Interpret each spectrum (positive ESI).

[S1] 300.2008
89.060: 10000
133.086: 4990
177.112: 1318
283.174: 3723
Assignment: C12H26O7, seen as [M+NH4]+; assigned to Hexaethylene glycol, OCCOCCOCCOCCOCCOCCO. Confidence 0.94. tR 177 s.
Peak formulas, by exact mass: 89.060 C4H9O2+ (piece *CCOCCO) | 133.086 C6H13O3+ (piece *CCOCCOCCO) | 283.174 C12H27O7+ (loss of NH3)
Ranked candidates for C12H26O7 [M+NH4]+: Hexaethylene glycol, OCCOCCOCCOCCOCCOCCO (0.94) | none of these (0.06)

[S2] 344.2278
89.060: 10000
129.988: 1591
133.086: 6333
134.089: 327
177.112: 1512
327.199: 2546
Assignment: C14H30O8, seen as [M+NH4]+; assigned to heptaethylene glycol, OCCOCCOCCOCCOCCOCCOCCO. Confidence 0.95. tR 177 s.
Peak formulas, by exact mass: 89.060 C4H9O2+ (piece *CCOCCO) | 133.086 C6H13O3+ (piece *CCOCCOCCO) | 177.112 C8H17O4+ (piece *CCOCCOCCOCCO)
Ranked candidates for C14H30O8 [M+NH4]+: heptaethylene glycol, OCCOCCOCCOCCOCCOCCOCCO (0.95) | none of these (0.05)

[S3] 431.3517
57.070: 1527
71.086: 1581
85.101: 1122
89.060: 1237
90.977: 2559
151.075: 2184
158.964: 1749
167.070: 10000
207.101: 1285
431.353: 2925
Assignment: Composition C28H47O3+; not identified further. Confidence 0.99. tR 177 s.
Peak formulas, by exact mass: 57.070 C4H9+ | 71.086 C5H11+ | 85.101 C6H13+ | 151.075 C9H11O2+ | 167.070 C9H11O3+ | 207.101 C12H15O3+ | 431.353 C28H47O3+ (precursor)

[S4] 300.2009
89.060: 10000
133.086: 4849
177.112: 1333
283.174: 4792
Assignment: C12H26O7, seen as [M+NH4]+; assigned to Hexaethylene glycol, OCCOCCOCCOCCOCCOCCO. Likely class: Organooxygen compounds. Confidence 0.94. tR 192 s.
Peak formulas, by exact mass: 89.060 C4H9O2+ (piece *CCOCCO) | 133.086 C6H13O3+ (piece *CCOCCOCCO) | 283.174 C12H27O7+ (loss of NH3)
Ranked candidates for C12H26O7 [M+NH4]+: Hexaethylene glycol, OCCOCCOCCOCCOCCOCCO (0.94) | none of these (0.06)

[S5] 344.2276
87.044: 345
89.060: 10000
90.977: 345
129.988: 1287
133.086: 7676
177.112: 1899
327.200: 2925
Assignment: C14H30O8, seen as [M+NH4]+; assigned to heptaethylene glycol, OCCOCCOCCOCCOCCOCCOCCO. Likely class: Organooxygen compounds. Confidence 0.95. tR 192 s.
Peak formulas, by exact mass: 89.060 C4H9O2+ (piece *CCOCCO) | 133.086 C6H13O3+ (piece *CCOCCOCCO) | 177.112 C8H17O4+ (piece *CCOCCOCCOCCO) | 327.200 C14H31O8+ (loss of NH3)
Ranked candidates for C14H30O8 [M+NH4]+: heptaethylene glycol, OCCOCCOCCOCCOCCOCCOCCO (0.95) | none of these (0.05)

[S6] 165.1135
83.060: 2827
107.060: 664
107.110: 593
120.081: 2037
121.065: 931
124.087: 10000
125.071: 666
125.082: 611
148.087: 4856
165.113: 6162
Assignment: Composition C8H13N4+; not identified further. Confidence 1.00. tR 194 s.
Peak formulas, by exact mass: 83.060 C4H7N2+ (loss of C4H6N2) | 107.060 C6H7N2+ (loss of C2H6N2) | 124.087 C6H10N3+ (loss of C2H3N) | 125.082 C5H9N4+ (loss of C3H4) | 148.087 C8H10N3+ (loss of NH3) | 165.113 C8H13N4+ (precursor)

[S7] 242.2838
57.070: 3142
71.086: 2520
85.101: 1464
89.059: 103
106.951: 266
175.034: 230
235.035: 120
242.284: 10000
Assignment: Composition C16H36N+; not identified further. Confidence 1.00. tR 196 s.
Peak formulas, by exact mass: 57.070 C4H9+ (loss of C12H27N) | 71.086 C5H11+ (loss of C11H25N) | 85.101 C6H13+ (loss of C10H23N) | 242.284 C16H36N+ (precursor)

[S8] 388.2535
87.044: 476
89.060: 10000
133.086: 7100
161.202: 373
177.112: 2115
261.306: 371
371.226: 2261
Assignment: C16H34O9, seen as [M+NH4]+; assigned to Octaethylene glycol, OCCOCCOCCOCCOCCOCCOCCOCCO. Confidence 0.90. tR 203 s.
Peak formulas, by exact mass: 87.044 C4H7O2+ | 89.060 C4H9O2+ (piece *CCOCCO) | 133.086 C6H13O3+ (piece *CCOCCOCCO) | 177.112 C8H17O4+ (piece *CCOCCOCCOCCO) | 371.226 C16H35O9+ (loss of NH3)
Ranked candidates for C16H34O9 [M+NH4]+: Octaethylene glycol, OCCOCCOCCOCCOCCOCCOCCOCCO (0.90) | none of these (0.10)

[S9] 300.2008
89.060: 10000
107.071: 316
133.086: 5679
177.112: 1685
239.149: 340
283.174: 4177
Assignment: C12H26O7, seen as [M+NH4]+; assigned to Hexaethylene glycol, OCCOCCOCCOCCOCCOCCO. Confidence 0.95. tR 222 s.
Peak formulas, by exact mass: 89.060 C4H9O2+ (piece *CCOCCO) | 133.086 C6H13O3+ (piece *CCOCCOCCO) | 283.174 C12H27O7+ (loss of NH3)
Ranked candidates for C12H26O7 [M+NH4]+: Hexaethylene glycol, OCCOCCOCCOCCOCCOCCO (0.95) | none of these (0.05)

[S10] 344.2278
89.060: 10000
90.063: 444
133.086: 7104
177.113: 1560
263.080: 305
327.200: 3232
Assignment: C14H30O8, seen as [M+NH4]+; assigned to heptaethylene glycol, OCCOCCOCCOCCOCCOCCOCCO. Likely class: Organooxygen compounds. Confidence 0.95. tR 222 s.
Peak formulas, by exact mass: 89.060 C4H9O2+ (piece *CCOCCO) | 133.086 C6H13O3+ (piece *CCOCCOCCO) | 177.113 C8H17O4+ (piece *CCOCCOCCOCCO) | 327.200 C14H31O8+ (loss of NH3)
Ranked candidates for C14H30O8 [M+NH4]+: heptaethylene glycol, OCCOCCOCCOCCOCCOCCOCCO (0.95) | none of these (0.05)

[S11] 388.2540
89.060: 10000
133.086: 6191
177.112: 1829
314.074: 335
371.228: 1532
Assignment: C16H34O9, seen as [M+NH4]+; assigned to Octaethylene glycol, OCCOCCOCCOCCOCCOCCOCCOCCO. Confidence 0.91. tR 234 s.
Peak formulas, by exact mass: 89.060 C4H9O2+ (piece *CCOCCO) | 133.086 C6H13O3+ (piece *CCOCCOCCO) | 177.112 C8H17O4+ (piece *CCOCCOCCOCCO) | 371.228 C16H35O9+ (loss of NH3)
Ranked candidates for C16H34O9 [M+NH4]+: Octaethylene glycol, OCCOCCOCCOCCOCCOCCOCCOCCO (0.91) | none of these (0.09)

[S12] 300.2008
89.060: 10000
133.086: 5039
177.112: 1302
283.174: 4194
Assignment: C12H26O7, seen as [M+NH4]+; assigned to Hexaethylene glycol, OCCOCCOCCOCCOCCOCCO. Likely class: Organooxygen compounds. Confidence 0.94. tR 237 s.
Peak formulas, by exact mass: 89.060 C4H9O2+ (piece *CCOCCO) | 133.086 C6H13O3+ (piece *CCOCCOCCO) | 283.174 C12H27O7+ (loss of NH3)
Ranked candidates for C12H26O7 [M+NH4]+: Hexaethylene glycol, OCCOCCOCCOCCOCCOCCO (0.94) | none of these (0.06)

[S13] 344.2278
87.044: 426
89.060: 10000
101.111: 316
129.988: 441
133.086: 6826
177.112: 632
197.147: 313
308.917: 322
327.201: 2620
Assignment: C14H30O8, seen as [M+NH4]+; assigned to heptaethylene glycol, OCCOCCOCCOCCOCCOCCOCCO. Confidence 0.95. tR 237 s.
Peak formulas, by exact mass: 87.044 C4H7O2+ | 89.060 C4H9O2+ (piece *CCOCCO) | 133.086 C6H13O3+ (piece *CCOCCOCCO) | 177.112 C8H17O4+ (piece *CCOCCOCCOCCO) | 327.201 C14H31O8+ (loss of NH3)
Ranked candidates for C14H30O8 [M+NH4]+: heptaethylene glycol, OCCOCCOCCOCCOCCOCCOCCO (0.95) | none of these (0.05)

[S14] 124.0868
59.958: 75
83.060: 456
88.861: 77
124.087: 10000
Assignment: Composition C6H10N3+; not identified further. Confidence 0.99. tR 242 s.
Peak formulas, by exact mass: 83.060 C4H7N2+ (loss of C2H3N) | 124.087 C6H10N3+ (precursor)

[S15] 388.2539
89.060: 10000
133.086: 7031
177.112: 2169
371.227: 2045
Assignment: C16H34O9, seen as [M+NH4]+; assigned to Octaethylene glycol, OCCOCCOCCOCCOCCOCCOCCOCCO. Likely class: Organooxygen compounds. Confidence 0.90. tR 249 s.
Peak formulas, by exact mass: 89.060 C4H9O2+ (piece *CCOCCO) | 133.086 C6H13O3+ (piece *CCOCCOCCO) | 177.112 C8H17O4+ (piece *CCOCCOCCOCCO) | 371.227 C16H35O9+ (loss of NH3)
Ranked candidates for C16H34O9 [M+NH4]+: Octaethylene glycol, OCCOCCOCCOCCOCCOCCOCCOCCO (0.90) | none of these (0.10)

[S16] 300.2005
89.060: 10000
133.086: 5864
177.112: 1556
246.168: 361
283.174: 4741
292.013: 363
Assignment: C12H26O7, seen as [M+NH4]+; assigned to Hexaethylene glycol, OCCOCCOCCOCCOCCOCCO. Confidence 0.94. tR 252 s.
Peak formulas, by exact mass: 89.060 C4H9O2+ (piece *CCOCCO) | 133.086 C6H13O3+ (piece *CCOCCOCCO) | 283.174 C12H27O7+ (loss of NH3)
Ranked candidates for C12H26O7 [M+NH4]+: Hexaethylene glycol, OCCOCCOCCOCCOCCOCCO (0.94) | none of these (0.06)

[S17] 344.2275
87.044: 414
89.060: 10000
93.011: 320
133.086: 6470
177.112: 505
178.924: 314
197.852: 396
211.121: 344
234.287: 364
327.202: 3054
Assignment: C14H30O8, seen as [M+NH4]+; assigned to heptaethylene glycol, OCCOCCOCCOCCOCCOCCOCCO. Likely class: Organooxygen compounds. Confidence 0.95. tR 253 s.
Peak formulas, by exact mass: 87.044 C4H7O2+ | 89.060 C4H9O2+ (piece *CCOCCO) | 133.086 C6H13O3+ (piece *CCOCCOCCO) | 177.112 C8H17O4+ (piece *CCOCCOCCOCCO) | 327.202 C14H31O8+ (loss of NH3)
Ranked candidates for C14H30O8 [M+NH4]+: heptaethylene glycol, OCCOCCOCCOCCOCCOCCOCCO (0.95) | none of these (0.05)

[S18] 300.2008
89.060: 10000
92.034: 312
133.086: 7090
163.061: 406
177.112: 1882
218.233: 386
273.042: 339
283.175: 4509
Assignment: C12H26O7, seen as [M+NH4]+; assigned to Hexaethylene glycol, OCCOCCOCCOCCOCCOCCO. Confidence 0.94. tR 268 s.
Peak formulas, by exact mass: 89.060 C4H9O2+ (piece *CCOCCO) | 133.086 C6H13O3+ (piece *CCOCCOCCO) | 283.175 C12H27O7+ (loss of NH3)
Ranked candidates for C12H26O7 [M+NH4]+: Hexaethylene glycol, OCCOCCOCCOCCOCCOCCO (0.94) | none of these (0.06)

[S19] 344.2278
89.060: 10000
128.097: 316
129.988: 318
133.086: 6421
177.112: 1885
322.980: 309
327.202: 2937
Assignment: C14H30O8, seen as [M+NH4]+; assigned to heptaethylene glycol, OCCOCCOCCOCCOCCOCCOCCO. Confidence 0.95. tR 269 s.
Peak formulas, by exact mass: 89.060 C4H9O2+ (piece *CCOCCO) | 133.086 C6H13O3+ (piece *CCOCCOCCO) | 177.112 C8H17O4+ (piece *CCOCCOCCOCCO) | 327.202 C14H31O8+ (loss of NH3)
Ranked candidates for C14H30O8 [M+NH4]+: heptaethylene glycol, OCCOCCOCCOCCOCCOCCOCCO (0.95) | none of these (0.05)

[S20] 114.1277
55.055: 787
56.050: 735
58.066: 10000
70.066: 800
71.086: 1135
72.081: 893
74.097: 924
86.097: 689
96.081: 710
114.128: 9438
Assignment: Composition C7H16N+; not identified further. Confidence 0.98. tR 270 s.
Peak formulas, by exact mass: 55.055 C4H7+ (loss of C3H9N) | 56.050 C3H6N+ (loss of C4H10) | 58.066 C3H8N+ (loss of C4H8) | 70.066 C4H8N+ (loss of C3H8) | 71.086 C5H11+ (loss of C2H5N) | 72.081 C4H10N+ (loss of C3H6) | 74.097 C4H12N+ (loss of C3H4) | 86.097 C5H12N+ (loss of C2H4) | 114.128 C7H16N+ (precursor)

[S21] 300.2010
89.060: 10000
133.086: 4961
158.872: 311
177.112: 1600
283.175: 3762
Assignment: C12H26O7, seen as [M+NH4]+; assigned to Hexaethylene glycol, OCCOCCOCCOCCOCCOCCO. Likely class: Organooxygen compounds. Confidence 0.94. tR 283 s.
Peak formulas, by exact mass: 89.060 C4H9O2+ (piece *CCOCCO) | 133.086 C6H13O3+ (piece *CCOCCOCCO) | 283.175 C12H27O7+ (loss of NH3)
Ranked candidates for C12H26O7 [M+NH4]+: Hexaethylene glycol, OCCOCCOCCOCCOCCOCCO (0.94) | none of these (0.06)

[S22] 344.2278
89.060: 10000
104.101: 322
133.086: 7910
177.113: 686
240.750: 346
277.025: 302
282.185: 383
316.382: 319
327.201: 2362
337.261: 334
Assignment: C14H30O8, seen as [M+NH4]+; assigned to heptaethylene glycol, OCCOCCOCCOCCOCCOCCOCCO. Confidence 0.95. tR 284 s.
Peak formulas, by exact mass: 89.060 C4H9O2+ (piece *CCOCCO) | 133.086 C6H13O3+ (piece *CCOCCOCCO) | 177.113 C8H17O4+ (piece *CCOCCOCCOCCO) | 327.201 C14H31O8+ (loss of NH3)
Ranked candidates for C14H30O8 [M+NH4]+: heptaethylene glycol, OCCOCCOCCOCCOCCOCCOCCO (0.95) | none of these (0.05)

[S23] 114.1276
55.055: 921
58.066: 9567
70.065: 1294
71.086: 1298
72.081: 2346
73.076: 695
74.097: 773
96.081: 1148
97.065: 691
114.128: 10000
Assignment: Ion C7H16N+, likely [M+H]+ of C7H15N; structure open. Confidence 0.83. tR 285 s.
Peak formulas, by exact mass: 55.055 C4H7+ (loss of C3H9N) | 58.066 C3H8N+ (loss of C4H8) | 70.065 C4H8N+ (loss of C3H8) | 71.086 C5H11+ (loss of C2H5N) | 72.081 C4H10N+ (loss of C3H6) | 74.097 C4H12N+ (loss of C3H4) | 114.128 C7H16N+ (precursor)

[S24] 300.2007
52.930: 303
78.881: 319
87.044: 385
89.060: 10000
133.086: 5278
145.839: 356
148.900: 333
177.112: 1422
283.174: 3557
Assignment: C12H26O7, seen as [M+NH4]+; assigned to Hexaethylene glycol, OCCOCCOCCOCCOCCOCCO. Confidence 0.94. tR 299 s.
Peak formulas, by exact mass: 89.060 C4H9O2+ (piece *CCOCCO) | 133.086 C6H13O3+ (piece *CCOCCOCCO) | 283.174 C12H27O7+ (loss of NH3)
Ranked candidates for C12H26O7 [M+NH4]+: Hexaethylene glycol, OCCOCCOCCOCCOCCOCCO (0.94) | none of these (0.06)

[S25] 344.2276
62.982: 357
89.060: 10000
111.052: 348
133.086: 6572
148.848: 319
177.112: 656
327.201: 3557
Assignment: C14H30O8, seen as [M+NH4]+; assigned to heptaethylene glycol, OCCOCCOCCOCCOCCOCCOCCO. Confidence 0.95. tR 300 s.
Peak formulas, by exact mass: 89.060 C4H9O2+ (piece *CCOCCO) | 133.086 C6H13O3+ (piece *CCOCCOCCO) | 177.112 C8H17O4+ (piece *CCOCCOCCOCCO) | 327.201 C14H31O8+ (loss of NH3)
Ranked candidates for C14H30O8 [M+NH4]+: heptaethylene glycol, OCCOCCOCCOCCOCCOCCOCCO (0.95) | none of these (0.05)

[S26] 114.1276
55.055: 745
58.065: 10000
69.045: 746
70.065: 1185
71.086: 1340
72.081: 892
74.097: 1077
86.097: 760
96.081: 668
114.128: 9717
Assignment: Composition C7H16N+; not identified further. Confidence 0.98. tR 301 s.
Peak formulas, by exact mass: 55.055 C4H7+ (loss of C3H9N) | 58.065 C3H8N+ (loss of C4H8) | 70.065 C4H8N+ (loss of C3H8) | 71.086 C5H11+ (loss of C2H5N) | 72.081 C4H10N+ (loss of C3H6) | 74.097 C4H12N+ (loss of C3H4) | 86.097 C5H12N+ (loss of C2H4) | 114.128 C7H16N+ (precursor)

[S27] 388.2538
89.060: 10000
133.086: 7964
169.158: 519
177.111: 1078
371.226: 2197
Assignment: C16H34O9, seen as [M+NH4]+; assigned to Octaethylene glycol, OCCOCCOCCOCCOCCOCCOCCOCCO. Confidence 0.90. tR 310 s.
Peak formulas, by exact mass: 89.060 C4H9O2+ (piece *CCOCCO) | 133.086 C6H13O3+ (piece *CCOCCOCCO) | 169.158 C11H21O+ | 177.111 C8H17O4+ (piece *CCOCCOCCOCCO) | 371.226 C16H35O9+ (loss of NH3)
Ranked candidates for C16H34O9 [M+NH4]+: Octaethylene glycol, OCCOCCOCCOCCOCCOCCOCCOCCO (0.90) | none of these (0.10)

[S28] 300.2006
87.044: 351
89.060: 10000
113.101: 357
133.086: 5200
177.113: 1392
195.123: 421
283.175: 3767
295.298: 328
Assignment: C12H26O7, seen as [M+NH4]+; assigned to Hexaethylene glycol, OCCOCCOCCOCCOCCOCCO. Confidence 0.94. tR 314 s.
Peak formulas, by exact mass: 89.060 C4H9O2+ (piece *CCOCCO) | 133.086 C6H13O3+ (piece *CCOCCOCCO) | 195.123 C8H19O5+ (piece *OCCOCCOCCOCCO) | 283.175 C12H27O7+ (loss of NH3)
Ranked candidates for C12H26O7 [M+NH4]+: Hexaethylene glycol, OCCOCCOCCOCCOCCOCCO (0.94) | none of these (0.06)

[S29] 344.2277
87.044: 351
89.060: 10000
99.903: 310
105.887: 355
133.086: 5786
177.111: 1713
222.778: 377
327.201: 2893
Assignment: C14H30O8, seen as [M+NH4]+; assigned to heptaethylene glycol, OCCOCCOCCOCCOCCOCCOCCO. Likely class: Organooxygen compounds. Confidence 0.96. tR 315 s.
Peak formulas, by exact mass: 89.060 C4H9O2+ (piece *CCOCCO) | 133.086 C6H13O3+ (piece *CCOCCOCCO) | 177.111 C8H17O4+ (piece *CCOCCOCCOCCO) | 327.201 C14H31O8+ (loss of NH3)
Ranked candidates for C14H30O8 [M+NH4]+: heptaethylene glycol, OCCOCCOCCOCCOCCOCCOCCO (0.96) | none of these (0.04)

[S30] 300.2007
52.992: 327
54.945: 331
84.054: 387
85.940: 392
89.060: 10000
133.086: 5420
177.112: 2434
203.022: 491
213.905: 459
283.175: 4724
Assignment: C12H26O7, seen as [M+NH4]+; assigned to Hexaethylene glycol, OCCOCCOCCOCCOCCOCCO. Confidence 0.93. tR 329 s.
Peak formulas, by exact mass: 89.060 C4H9O2+ (piece *CCOCCO) | 133.086 C6H13O3+ (piece *CCOCCOCCO) | 283.175 C12H27O7+ (loss of NH3)
Ranked candidates for C12H26O7 [M+NH4]+: Hexaethylene glycol, OCCOCCOCCOCCOCCOCCO (0.93) | none of these (0.07)

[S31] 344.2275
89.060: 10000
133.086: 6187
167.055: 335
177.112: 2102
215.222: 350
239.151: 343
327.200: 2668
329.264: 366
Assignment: C14H30O8, seen as [M+NH4]+; assigned to heptaethylene glycol, OCCOCCOCCOCCOCCOCCOCCO. Confidence 0.95. tR 330 s.
Peak formulas, by exact mass: 89.060 C4H9O2+ (piece *CCOCCO) | 133.086 C6H13O3+ (piece *CCOCCOCCO) | 177.112 C8H17O4+ (piece *CCOCCOCCOCCO) | 327.200 C14H31O8+ (loss of NH3)
Ranked candidates for C14H30O8 [M+NH4]+: heptaethylene glycol, OCCOCCOCCOCCOCCOCCOCCO (0.95) | none of these (0.05)

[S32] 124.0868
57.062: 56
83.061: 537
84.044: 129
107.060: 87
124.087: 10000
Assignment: Composition C6H10N3+; not identified further. Confidence 1.00. tR 334 s.
Peak formulas, by exact mass: 83.061 C4H7N2+ (loss of C2H3N) | 107.060 C6H7N2+ (loss of NH3) | 124.087 C6H10N3+ (precursor)

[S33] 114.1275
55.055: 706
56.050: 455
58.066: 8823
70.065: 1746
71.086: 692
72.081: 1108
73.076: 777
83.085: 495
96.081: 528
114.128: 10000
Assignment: Ion C7H16N+, likely [M+H]+ of C7H15N; structure open. Confidence 0.93. tR 339 s.
Peak formulas, by exact mass: 55.055 C4H7+ (loss of C3H9N) | 56.050 C3H6N+ (loss of C4H10) | 58.066 C3H8N+ (loss of C4H8) | 70.065 C4H8N+ (loss of C3H8) | 71.086 C5H11+ (loss of C2H5N) | 72.081 C4H10N+ (loss of C3H6) | 83.085 C6H11+ (loss of CH5N) | 114.128 C7H16N+ (precursor)

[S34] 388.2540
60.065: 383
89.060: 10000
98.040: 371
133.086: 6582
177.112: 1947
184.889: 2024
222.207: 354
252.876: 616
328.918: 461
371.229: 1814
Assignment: C16H34O9, seen as [M+NH4]+; assigned to Octaethylene glycol, OCCOCCOCCOCCOCCOCCOCCOCCO. Confidence 0.91. tR 342 s.
Peak formulas, by exact mass: 89.060 C4H9O2+ (piece *CCOCCO) | 133.086 C6H13O3+ (piece *CCOCCOCCO) | 177.112 C8H17O4+ (piece *CCOCCOCCOCCO) | 371.229 C16H35O9+ (loss of NH3)
Ranked candidates for C16H34O9 [M+NH4]+: Octaethylene glycol, OCCOCCOCCOCCOCCOCCOCCOCCO (0.91) | none of these (0.09)

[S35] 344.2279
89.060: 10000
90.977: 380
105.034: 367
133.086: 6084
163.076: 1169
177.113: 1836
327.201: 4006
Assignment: C14H30O8, seen as [M+NH4]+; assigned to heptaethylene glycol, OCCOCCOCCOCCOCCOCCOCCO. Confidence 0.94. tR 364 s.
Peak formulas, by exact mass: 89.060 C4H9O2+ (piece *CCOCCO) | 133.086 C6H13O3+ (piece *CCOCCOCCO) | 163.076 C10H11O2+ (loss of C4H23NO6) | 177.113 C8H17O4+ (piece *CCOCCOCCOCCO) | 327.201 C14H31O8+ (loss of NH3)
Ranked candidates for C14H30O8 [M+NH4]+: heptaethylene glycol, OCCOCCOCCOCCOCCOCCOCCO (0.94) | none of these (0.06)

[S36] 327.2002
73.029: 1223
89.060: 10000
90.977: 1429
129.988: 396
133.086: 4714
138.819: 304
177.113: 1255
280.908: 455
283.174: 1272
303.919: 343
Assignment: C14H30O8, seen as [M+H]+; assigned to heptaethylene glycol, OCCOCCOCCOCCOCCOCCOCCO. Confidence 0.97. tR 367 s.
Peak formulas, by exact mass: 73.029 C3H5O2+ | 89.060 C4H9O2+ (piece *CCOCCO) | 133.086 C6H13O3+ (piece *CCOCCOCCO) | 177.113 C8H17O4+ (piece *CCOCCOCCOCCO) | 283.174 C12H27O7+ (loss of C2H4O)
Ranked candidates for C14H30O8 [M+H]+: heptaethylene glycol, OCCOCCOCCOCCOCCOCCOCCO (0.97) | none of these (0.03)

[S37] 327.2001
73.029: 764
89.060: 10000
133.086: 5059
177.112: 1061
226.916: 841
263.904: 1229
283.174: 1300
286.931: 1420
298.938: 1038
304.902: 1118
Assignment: C14H30O8, seen as [M+H]+; assigned to heptaethylene glycol, OCCOCCOCCOCCOCCOCCOCCO. Likely class: Organooxygen compounds. Confidence 0.95. tR 419 s.
Peak formulas, by exact mass: 73.029 C3H5O2+ | 89.060 C4H9O2+ (piece *CCOCCO) | 133.086 C6H13O3+ (piece *CCOCCOCCO) | 177.112 C8H17O4+ (piece *CCOCCOCCOCCO) | 283.174 C12H27O7+ (loss of C2H4O)
Ranked candidates for C14H30O8 [M+H]+: heptaethylene glycol, OCCOCCOCCOCCOCCOCCOCCO (0.95) | none of these (0.05)

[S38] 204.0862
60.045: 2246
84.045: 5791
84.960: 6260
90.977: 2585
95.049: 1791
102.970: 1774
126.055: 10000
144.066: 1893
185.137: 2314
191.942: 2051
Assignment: Composition C8H14NO5+; not identified further. Confidence 1.00. tR 446 s.
Peak formulas, by exact mass: 60.045 C2H6NO+ (loss of C6H8O4) | 84.045 C4H6NO+ (loss of C4H8O4) | 95.049 C6H7O+ (loss of C2H7NO4) | 126.055 C6H8NO2+ (loss of C2H6O3) | 144.066 C6H10NO3+ (loss of C2H4O2)

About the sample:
Acquired on: Q Exactive
Study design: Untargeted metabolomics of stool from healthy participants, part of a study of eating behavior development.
Method: C18 RP-UHPLC, Q Exactive, positive mode
Run type: blank
Data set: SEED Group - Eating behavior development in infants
